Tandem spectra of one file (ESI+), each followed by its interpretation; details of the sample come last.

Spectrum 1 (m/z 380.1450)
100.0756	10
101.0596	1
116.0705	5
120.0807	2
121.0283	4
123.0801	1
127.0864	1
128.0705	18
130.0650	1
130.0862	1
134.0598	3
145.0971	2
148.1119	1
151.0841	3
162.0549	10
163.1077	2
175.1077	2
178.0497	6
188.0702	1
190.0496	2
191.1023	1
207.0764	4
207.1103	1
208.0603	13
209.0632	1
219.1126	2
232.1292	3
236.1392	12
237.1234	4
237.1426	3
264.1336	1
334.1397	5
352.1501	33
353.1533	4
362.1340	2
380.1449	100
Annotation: Likely formula C17H21N3O7 ([M+H]+, ion C17H22N3O7+). Estimated probability 0.86. Observed at 3.6 min.
Annotated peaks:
- 380.1449 = C17H22N3O7+ precursor
- 362.1340 = C17H20N3O6+ loss of H2O
- 352.1501 = C16H22N3O6+ loss of CO
- 334.1397 = C16H20N3O5+ loss of CH2O2
- 237.1234 = C12H17N2O3+ loss of C5H5NO4
- 236.1392 = C12H18N3O2+ loss of C5H4O5
- 232.1292 = C9H18N3O4+ loss of C8H4O3
- 219.1126 = C12H15N2O2+ loss of C5H7NO5
- 208.0603 = C10H10NO4+ loss of C7H12N2O3
- 207.0764 = C10H11N2O3+ loss of C7H11NO4
- 191.1023 = C7H15N2O4+ loss of C10H7NO3
- 190.0496 = C10H8NO3+ loss of C7H14N2O4
- 188.0702 = C11H10NO2+ loss of C6H12N2O5
- 178.0497 = C9H8NO3+
- 175.1077 = C7H15N2O3+
- 163.1077 = C6H15N2O3+
- 162.0549 = C9H8NO2+
- 145.0971 = C6H13N2O2+
- 134.0598 = C8H8NO+
- 128.0705 = C6H10NO2+
- 123.0801 = C8H11O+
- 121.0283 = C7H5O2+
- 120.0807 = C8H10N+
- 116.0705 = C5H10NO2+
- 100.0756 = C5H10NO+
Structure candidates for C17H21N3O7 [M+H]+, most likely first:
- O=CN(O)CCCCC(NC(=O)C1COC(c2ccccc2O)=N1)C(=O)O (in silico), p=0.10
- something else, p=0.90

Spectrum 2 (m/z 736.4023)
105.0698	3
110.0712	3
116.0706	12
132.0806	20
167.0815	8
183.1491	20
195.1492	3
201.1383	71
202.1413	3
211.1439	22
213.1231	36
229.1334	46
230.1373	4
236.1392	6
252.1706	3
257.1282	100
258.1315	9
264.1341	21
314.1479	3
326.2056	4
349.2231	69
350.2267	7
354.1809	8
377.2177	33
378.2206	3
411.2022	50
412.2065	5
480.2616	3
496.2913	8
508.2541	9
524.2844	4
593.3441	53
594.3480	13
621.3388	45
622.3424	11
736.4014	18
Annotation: Likely formula C38H53N7O8 ([M+H]+, ion C38H54N7O8+). Estimated probability 0.94. Observed at 3.7 min.
Annotated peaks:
- 736.4014 = C38H54N7O8+ precursor
- 354.1809 = C20H24N3O3+
- 264.1341 = C13H18N3O3+
- 257.1282 = C15H17N2O2+
- 236.1392 = C12H18N3O2+
- 229.1334 = C14H17N2O+
- 213.1231 = C10H17N2O3+
- 211.1439 = C11H19N2O2+
- 201.1383 = C13H17N2+
- 183.1491 = C10H19N2O+
- 167.0815 = C8H11N2O2+
- 132.0806 = C9H10N+
- 116.0706 = C5H10NO2+

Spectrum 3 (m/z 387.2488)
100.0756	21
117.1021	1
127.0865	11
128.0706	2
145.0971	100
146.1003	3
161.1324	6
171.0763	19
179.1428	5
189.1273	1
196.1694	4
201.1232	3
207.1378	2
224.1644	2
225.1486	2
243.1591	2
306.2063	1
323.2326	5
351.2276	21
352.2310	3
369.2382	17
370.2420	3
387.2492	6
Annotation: Likely formula C19H34N2O6 ([M+H]+, ion C19H35N2O6+). Estimated probability 0.97. Observed at 3.9 min.
Annotated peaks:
- 387.2492 = C19H35N2O6+ precursor
- 369.2382 = C19H33N2O5+ loss of H2O
- 351.2276 = C19H31N2O4+ loss of 2 H2O
- 323.2326 = C18H31N2O3+ loss of CH2O2 + H2O
- 179.1428 = C12H19O+
- 171.0763 = C7H11N2O3+
- 161.1324 = C12H17+
- 145.0971 = C6H13N2O2+
- 127.0865 = C6H11N2O+
- 100.0756 = C5H10NO+

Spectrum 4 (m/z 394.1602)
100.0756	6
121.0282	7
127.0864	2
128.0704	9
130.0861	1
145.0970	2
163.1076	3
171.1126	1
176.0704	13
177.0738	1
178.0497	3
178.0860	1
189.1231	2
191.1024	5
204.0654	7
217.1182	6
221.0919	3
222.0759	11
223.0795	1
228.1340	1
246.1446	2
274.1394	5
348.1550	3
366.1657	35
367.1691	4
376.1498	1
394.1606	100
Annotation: Likely formula C18H23N3O7 ([M+H]+, ion C18H24N3O7+). Likely class: Carboxylic acids and derivatives. Estimated probability 0.95. Observed at 4.0 min.
Annotated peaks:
- 394.1606 = C18H24N3O7+ precursor
- 366.1657 = C17H24N3O6+ loss of CO
- 348.1550 = C17H22N3O5+ loss of CH2O2
- 274.1394 = C11H20N3O5+ loss of C7H4O2
- 246.1446 = C10H20N3O4+ loss of C8H4O3
- 222.0759 = C11H12NO4+ loss of C7H12N2O3
- 221.0919 = C11H13N2O3+ loss of C7H11NO4
- 217.1182 = C9H17N2O4+ loss of C9H7NO3
- 204.0654 = C11H10NO3+ loss of C7H14N2O4
- 191.1024 = C7H15N2O4+
- 189.1231 = C8H17N2O3+
- 178.0497 = C9H8NO3+
- 176.0704 = C10H10NO2+
- 163.1076 = C6H15N2O3+
- 145.0970 = C6H13N2O2+
- 128.0704 = C6H10NO2+
- 127.0864 = C6H11N2O+
- 121.0282 = C7H5O2+
- 100.0756 = C5H10NO+
Structure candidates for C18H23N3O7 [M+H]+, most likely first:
- CC1OC(c2ccccc2O)=NC1C(=O)NC(CCCCN(O)C=O)C(=O)O (in silico), p=0.13
- something else, p=0.87

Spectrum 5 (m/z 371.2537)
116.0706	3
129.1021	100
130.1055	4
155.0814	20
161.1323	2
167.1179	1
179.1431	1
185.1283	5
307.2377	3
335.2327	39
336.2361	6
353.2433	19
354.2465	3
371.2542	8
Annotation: Likely formula C19H34N2O5 ([M+H]+, ion C19H35N2O5+). Estimated probability 0.95. Observed at 4.0 min.
Annotated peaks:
- 371.2542 = C19H35N2O5+ precursor
- 353.2433 = C19H33N2O4+ loss of H2O
- 335.2327 = C19H31N2O3+ loss of 2 H2O
- 185.1283 = C9H17N2O2+ loss of C10H18O3
- 155.0814 = C7H11N2O2+

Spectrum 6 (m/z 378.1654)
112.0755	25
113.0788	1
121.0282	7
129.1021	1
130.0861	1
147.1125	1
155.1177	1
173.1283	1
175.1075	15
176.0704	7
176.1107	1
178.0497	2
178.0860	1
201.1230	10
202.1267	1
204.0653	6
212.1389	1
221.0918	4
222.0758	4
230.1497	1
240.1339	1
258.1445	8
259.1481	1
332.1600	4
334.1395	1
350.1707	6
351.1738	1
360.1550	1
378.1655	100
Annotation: Likely formula C18H23N3O6 ([M+H]+, ion C18H24N3O6+). Likely class: Carboxylic acids and derivatives. Estimated probability 0.83. Observed at 4.1 min.
Annotated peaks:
- 378.1655 = C18H24N3O6+ precursor
- 350.1707 = C17H24N3O5+ loss of CO
- 332.1600 = C17H22N3O4+ loss of CH2O2
- 258.1445 = C11H20N3O4+ loss of C7H4O2
- 230.1497 = C10H20N3O3+ loss of C8H4O3
- 222.0758 = C11H12NO4+ loss of C7H12N2O2
- 221.0918 = C11H13N2O3+ loss of C7H11NO3
- 204.0653 = C11H10NO3+ loss of C7H14N2O3
- 201.1230 = C9H17N2O3+ loss of C9H7NO3
- 178.0860 = C10H12NO2+
- 178.0497 = C9H8NO3+
- 176.0704 = C10H10NO2+
- 175.1075 = C7H15N2O3+
- 173.1283 = C8H17N2O2+
- 121.0282 = C7H5O2+
- 112.0755 = C6H10NO+
Structure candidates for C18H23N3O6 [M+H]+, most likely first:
- CC1OC(c2ccccc2O)=NC1C(=O)NC(CCCCNC=O)C(=O)O (in silico), p=0.12
- something else, p=0.88

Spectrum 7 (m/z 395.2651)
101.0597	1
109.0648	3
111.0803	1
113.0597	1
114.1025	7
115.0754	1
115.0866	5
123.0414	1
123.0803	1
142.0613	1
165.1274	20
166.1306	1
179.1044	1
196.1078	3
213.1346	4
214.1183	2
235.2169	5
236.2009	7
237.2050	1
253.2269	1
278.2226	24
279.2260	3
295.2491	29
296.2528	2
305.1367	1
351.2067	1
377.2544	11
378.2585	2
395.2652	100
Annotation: Likely formula C20H34N4O4 ([M+H]+, ion C20H35N4O4+). Estimated probability 0.97. Observed at 5.0 min.
Annotated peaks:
- 395.2652 = C20H35N4O4+ precursor
- 377.2544 = C20H33N4O3+ loss of H2O
- 295.2491 = C16H31N4O+ loss of C4H4O3
- 278.2226 = C16H28N3O+ loss of C4H7NO3
- 236.2009 = C15H26NO+ loss of C5H9N3O3
- 235.2169 = C15H27N2+ loss of C5H8N2O4
- 214.1183 = C9H16N3O3+ loss of C11H19NO
- 213.1346 = C9H17N4O2+ loss of C11H18O2
- 196.1078 = C9H14N3O2+ loss of C11H21NO2
- 165.1274 = C11H17O+
- 123.0803 = C8H11O+
- 115.0866 = C5H11N2O+
- 114.1025 = C5H12N3+
- 109.0648 = C7H9O+

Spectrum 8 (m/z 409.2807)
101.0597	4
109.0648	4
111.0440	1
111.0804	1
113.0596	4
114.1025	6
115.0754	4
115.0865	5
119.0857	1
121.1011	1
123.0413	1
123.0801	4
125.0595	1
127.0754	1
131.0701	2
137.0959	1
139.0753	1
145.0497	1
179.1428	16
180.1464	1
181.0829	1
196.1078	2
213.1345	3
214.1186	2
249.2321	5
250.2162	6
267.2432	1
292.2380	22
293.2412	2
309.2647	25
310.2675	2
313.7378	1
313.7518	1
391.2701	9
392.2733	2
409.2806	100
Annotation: Likely formula C21H36N4O4 ([M+H]+, ion C21H37N4O4+). Estimated probability 0.96. Observed at 5.5 min.
Annotated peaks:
- 409.2806 = C21H37N4O4+ precursor
- 391.2701 = C21H35N4O3+ loss of H2O
- 309.2647 = C17H33N4O+ loss of C4H4O3
- 292.2380 = C17H30N3O+ loss of C4H7NO3
- 250.2162 = C16H28NO+ loss of C5H9N3O3
- 249.2321 = C16H29N2+ loss of C5H8N2O4
- 214.1186 = C9H16N3O3+ loss of C12H21NO
- 213.1345 = C9H17N4O2+ loss of C12H20O2
- 196.1078 = C9H14N3O2+
- 179.1428 = C12H19O+
- 137.0959 = C9H13O+
- 131.0701 = C6H11O3+
- 123.0801 = C8H11O+
- 121.1011 = C9H13+
- 115.0865 = C5H11N2O+
- 115.0754 = C6H11O2+
- 114.1025 = C5H12N3+
- 113.0596 = C6H9O2+
- 111.0804 = C7H11O+
- 109.0648 = C7H9O+
- 101.0597 = C5H9O2+

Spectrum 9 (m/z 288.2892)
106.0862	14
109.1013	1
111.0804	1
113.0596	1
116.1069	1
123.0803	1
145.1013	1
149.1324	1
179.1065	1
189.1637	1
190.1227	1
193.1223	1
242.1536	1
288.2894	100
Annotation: Composition C17H38NO2+; not identified further. Likely class: Fatty Acyls. Estimated probability 0.99. Observed at 5.6 min.
Annotated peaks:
- 288.2894 = C17H38NO2+ precursor
- 149.1324 = C11H17+ loss of C6H21NO2
- 111.0804 = C7H11O+ loss of C10H27NO
- 109.1013 = C8H13+ loss of C9H25NO2

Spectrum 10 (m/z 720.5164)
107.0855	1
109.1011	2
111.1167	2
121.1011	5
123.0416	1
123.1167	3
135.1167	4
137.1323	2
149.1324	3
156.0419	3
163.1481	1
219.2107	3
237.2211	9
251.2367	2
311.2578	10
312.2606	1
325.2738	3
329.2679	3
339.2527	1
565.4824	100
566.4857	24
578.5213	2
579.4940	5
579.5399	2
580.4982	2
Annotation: Ion formula probably C38H75NO9P+. Likely class: Glycerophospholipids. Estimated probability 0.79. Observed at 8.4 min.
Annotated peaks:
- 565.4824 = C35H65O5+ loss of C3H10NO4P
- 311.2578 = C19H35O3+
- 237.2211 = C16H29O+
- 135.1167 = C10H15+
- 121.1011 = C9H13+

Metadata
Species: Streptomyces sp.
Mass spectrometer: Q Exactive
Preparation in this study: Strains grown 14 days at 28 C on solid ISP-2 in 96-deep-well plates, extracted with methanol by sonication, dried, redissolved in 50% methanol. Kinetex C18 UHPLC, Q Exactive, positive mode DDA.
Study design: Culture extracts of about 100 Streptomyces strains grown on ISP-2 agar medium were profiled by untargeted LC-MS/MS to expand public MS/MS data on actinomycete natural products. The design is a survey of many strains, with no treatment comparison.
Extract: methanol
Time: 14 days
Method: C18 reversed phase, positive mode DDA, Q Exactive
Medium: ISP-2 agar
Material: culture extract
Project: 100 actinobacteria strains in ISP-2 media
